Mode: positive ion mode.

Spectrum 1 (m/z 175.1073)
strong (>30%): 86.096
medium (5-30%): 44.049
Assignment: C7H15N2O3+; most likely C7H14N2O3 as [M+H]+. No structure assigned. Class: Carboxylic acids and derivatives. Estimated probability 1.00. Retention 3.6 min.
Candidates for C7H14N2O3 [M+H]+, with the chance of each: 0.26 CC(C)CC(NC(N)=O)C(=O)O | 0.05 CC(C)CC(N)C(=O)NC(=O)O (in silico) | 0.69 none of these

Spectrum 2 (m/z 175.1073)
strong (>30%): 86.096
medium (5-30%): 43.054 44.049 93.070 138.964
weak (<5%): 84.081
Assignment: C7H15N2O3+; most likely C7H14N2O3 as [M+H]+. No structure assigned. Class: Carboxylic acids and derivatives. Estimated probability 0.99. Retention 3.6 min.
Candidates for C7H14N2O3 [M+H]+, with the chance of each: 0.26 CC(C)CC(NC(N)=O)C(=O)O | 0.05 CC(C)CC(N)C(=O)NC(=O)O (in silico) | 0.69 none of these

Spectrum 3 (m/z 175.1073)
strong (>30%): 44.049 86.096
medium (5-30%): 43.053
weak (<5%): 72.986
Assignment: C7H15N2O3+; most likely C7H14N2O3 as [M+H]+. No structure assigned. Class: Carboxylic acids and derivatives. Estimated probability 1.00. Retention 3.6 min.
Candidates for C7H14N2O3 [M+H]+, with the chance of each: 0.26 CC(C)CC(NC(N)=O)C(=O)O | 0.05 CC(C)CC(N)C(=O)NC(=O)O (in silico) | 0.69 none of these

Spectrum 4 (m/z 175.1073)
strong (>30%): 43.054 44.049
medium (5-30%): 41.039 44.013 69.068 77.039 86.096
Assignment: Peaks explained: 69.068 C5H9+, 44.049 C2H6N+, 43.054 C3H7+, 41.039 C3H5+. C7H15N2O3+; most likely C7H14N2O3 as [M+H]+. No structure assigned. Class: Carboxylic acids and derivatives. Estimated probability 0.98. Retention 3.6 min.
Candidates for C7H14N2O3 [M+H]+, with the chance of each: 0.12 CC(C)CC(NC(N)=O)C(=O)O | 0.06 carbamoyl (2S)-2-amino-4-methylpentanoate, CC(C)CC(N)C(=O)OC(N)=O | 0.82 none of these

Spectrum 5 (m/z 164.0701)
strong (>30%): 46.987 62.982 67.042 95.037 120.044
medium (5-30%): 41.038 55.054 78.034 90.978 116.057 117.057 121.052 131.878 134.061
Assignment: C9H10NO2+; most likely C9H9NO2 as [M+H]+. No structure assigned. Estimated probability 0.95. Retention 3.9 min.
Candidates for C9H9NO2 [M+H]+, with the chance of each: 0.13 4-oxo-4-(pyridin-3-yl)butanal, O=CCCC(=O)c1cccnc1 | 0.07 1-(3-methoxy-4-pyridinyl)prop-2-yn-1-ol, C#CC(O)c1ccncc1OC | 0.06 5-prop-2-enoxypyridine-3-carbaldehyde, C=CCOc1cncc(C=O)c1 | 0.74 none of these

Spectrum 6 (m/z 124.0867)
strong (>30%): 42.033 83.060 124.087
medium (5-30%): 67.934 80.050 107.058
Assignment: Main product ions: 83.060 C4H7N2+, 80.050 C5H6N+, 42.033 C2H4N+. Ion formula C6H10N3+; adduct and structure open. Estimated probability 1.00. Retention 4.0 min.

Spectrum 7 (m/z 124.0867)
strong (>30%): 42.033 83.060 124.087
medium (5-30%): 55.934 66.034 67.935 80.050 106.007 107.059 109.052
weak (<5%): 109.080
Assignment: Ion formula C6H10N3+; adduct and structure open. Estimated probability 1.00. Retention 3.8 min.

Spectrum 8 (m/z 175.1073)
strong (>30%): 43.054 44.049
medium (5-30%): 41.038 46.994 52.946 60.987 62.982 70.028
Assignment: Fragments: 70.028 C3H4NO+, 44.049 C2H6N+, 43.054 C3H7+, 41.038 C3H5+. C7H15N2O3+; most likely C7H14N2O3 as [M+H]+. No structure assigned. Class: Carboxylic acids and derivatives. Estimated probability 0.95. Retention 3.6 min.
Candidates for C7H14N2O3 [M+H]+, with the chance of each: 0.12 CC(C)CC(NC(N)=O)C(=O)O | 0.06 carbamoyl (2S)-2-amino-4-methylpentanoate, CC(C)CC(N)C(=O)OC(N)=O | 0.82 none of these

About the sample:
Species: Aspergillus section Flavi
Mass spectrometer: Agilent Quadrupole Time-of-Flight LC/MS
Material: agar culture plugs
Extract: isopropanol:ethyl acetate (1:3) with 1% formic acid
Time: 7 days
Medium: Czapek yeast agar (CYA)
Project: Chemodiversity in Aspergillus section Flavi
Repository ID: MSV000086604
